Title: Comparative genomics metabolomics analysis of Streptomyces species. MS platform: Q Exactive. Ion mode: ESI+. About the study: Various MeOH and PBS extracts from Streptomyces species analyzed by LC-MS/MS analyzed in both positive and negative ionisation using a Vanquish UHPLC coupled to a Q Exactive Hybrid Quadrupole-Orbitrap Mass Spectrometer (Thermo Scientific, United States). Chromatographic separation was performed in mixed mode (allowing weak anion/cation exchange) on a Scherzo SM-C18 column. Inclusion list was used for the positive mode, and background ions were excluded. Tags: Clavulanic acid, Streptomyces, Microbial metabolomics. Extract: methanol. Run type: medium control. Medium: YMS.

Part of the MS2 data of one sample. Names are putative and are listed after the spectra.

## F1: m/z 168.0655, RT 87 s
80.050	7	C5H6N+
81.034	8	C5H5O+
96.045	22	C5H6NO+
98.060	34	C5H8NO+
108.045	7	C6H6NO+
109.029	5	C6H5O2+
122.060	6
124.039	14
126.055	100	C6H8NO2+
138.055	25	C7H8NO2+
150.055	8	C8H8NO2+
168.065	20	precursor
## F2: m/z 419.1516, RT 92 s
210.079	100	C7H16NO4S+
211.082	15
212.074	64	C10H14NO2S+
## F3: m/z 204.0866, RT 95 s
71.050	12	C4H7O+
84.045	73	C4H6NO+
96.045	4	C5H6NO+
98.060	5	C5H8NO+
99.044	38	C5H7O2+
126.055	100	C6H8NO2+
127.039	8	C6H7O3+
138.055	7	C7H8NO2+
144.065	35	C6H10NO3+
145.049	16	C6H9O4+
162.076	7	C6H12NO4+
186.076	15	C8H12NO4+
186.112	8
204.086	7	precursor
## F4: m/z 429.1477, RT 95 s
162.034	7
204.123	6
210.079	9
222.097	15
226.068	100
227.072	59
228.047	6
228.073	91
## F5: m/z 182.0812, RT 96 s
91.055	13	C7H7+
95.050	7	C6H7O+
109.053	6
119.049	22	C8H7O+
122.060	11
123.044	31	C7H7O2+
136.076	100	C8H10NO+
140.102	4
147.044	14	C9H7O2+
164.070	7
165.055	22	C9H9O3+
182.081	30	precursor
## F6: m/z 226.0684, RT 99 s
84.081	14	C5H10N+
96.045	12	C5H6NO+
98.060	25	C5H8NO+
100.076	20	C5H10NO+
108.045	34	C6H6NO+
109.029	15	C6H5O2+
112.051	27
120.081	20
122.060	56	C7H8NO+
126.055	100	C6H8NO2+
138.055	20	C7H8NO2+
148.037	25	C6H7NNaO2+
150.042	19
150.055	43	C8H8NO2+
164.071	12
165.127	12
168.065	40	C8H10NO3+
182.154	13
186.076	13	C8H12NO4+
192.065	13
210.076	13
210.111	24
## F7: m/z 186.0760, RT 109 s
84.045	92	C4H6NO+
126.055	100	C6H8NO2+
186.076	11	precursor
## F8: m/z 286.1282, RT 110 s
97.029	13	C5H5O2+
110.060	100	C6H8NO+
254.102	16	C12H16NO5+
286.128	81	precursor
## F9: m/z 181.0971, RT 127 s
97.076	7	C5H9N2+
110.060	100	C6H8NO+
122.060	24	C7H8NO+
139.087	9	C7H11N2O+
139.098	34
140.070	12	C7H10NO2+
181.096	8	precursor
## F10: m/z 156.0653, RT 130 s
70.066	7	C4H8N+
72.081	8	C4H10N+
83.050	6	C5H7O+
86.097	14
87.056	8
97.029	7	C5H5O2+
97.065	14	C6H9O+
98.024	21	C4H4NO2+
98.060	11	C5H8NO+
111.044	10	C6H7O2+
111.081	7
111.092	8
114.055	7	C5H8NO2+
115.051	92
115.087	8
116.034	100	C4H6NO3+
129.102	8
139.050	7
139.059	13
139.087	11
140.034	10	C6H6NO3+
144.966	6
## F11: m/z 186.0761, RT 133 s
84.045	58	C4H6NO+
96.045	11	C5H6NO+
97.029	5	C5H5O2+
98.060	13	C5H8NO+
124.039	10	C6H6NO2+
126.055	100	C6H8NO2+
138.055	28	C7H8NO2+
144.065	31	C6H10NO3+
168.065	10	C8H10NO3+
186.076	15	precursor
## F12: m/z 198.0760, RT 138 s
71.086	8
80.050	8	C5H6N+
82.066	10	C5H8N+
84.045	6	C4H6NO+
86.061	7	C4H8NO+
96.045	34	C5H6NO+
98.060	41	C5H8NO+
108.045	12	C6H6NO+
110.060	23	C6H8NO+
114.055	10	C5H8NO2+
120.045	13	C7H6NO+
121.065	16	C8H9O+
126.055	35	C6H8NO2+
138.055	38	C7H8NO2+
140.070	14	C7H10NO2+
152.071	7	C8H10NO2+
152.107	28
156.066	100	C7H10NO3+
166.086	13
168.065	46	C8H10NO3+
180.102	10
198.075	31	precursor

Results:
F1 (168.0655): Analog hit: N-acetylglucosamine | CC(=O)NC1C(O)OC(CO)C(O)C1O | [M+H-2H2O]+ | delta -18.0106 | -H2O. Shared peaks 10, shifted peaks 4. That gives C8H10NO3+. The formula is firmer than the structure.
F2 (419.1516): The ion is C14H31N2O8S2+.
F3 (204.0866): The ion is C8H14NO5+. Likely class: Organooxygen compounds.
F4 (429.1477): Unassigned.
F5 (182.0812): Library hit: Tyrosine; C9H11NO3; [M+H]+; C(N)(Cc1ccc(O)cc1)C(=O)O.
F6 (226.0684): The ion is C8H13NNaO5+. Another ion of the same compound would help confirm this.
F7 (186.0760): The ion is C8H12NO4+.
F8 (286.1282): Ion C13H20NO6+, likely [M+H]+ of C13H19NO6; structure open.
Structure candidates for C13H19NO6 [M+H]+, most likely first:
  COC1C(CO)OC(Oc2ccc(N)cc2)C(O)C1O: 0.05
  2-(4-aminophenoxy)-6-(methoxymethyl)oxane-3,4,5-triol, COCC1OC(Oc2ccc(N)cc2)C(O)C(O)C1O: 0.04
  COC1C(O)C(CO)OC(Oc2ccc(N)cc2)C1O: 0.04
  something else: 0.87
F9 (181.0971): The ion is C9H13N2O2+.
F10 (156.0653): Ion C7H10NO3+, likely [M+H]+ of C7H9NO3; structure open.
F11 (186.0761): The ion is C8H12NO4+.
F12 (198.0760): The ion is C9H12NO4+.
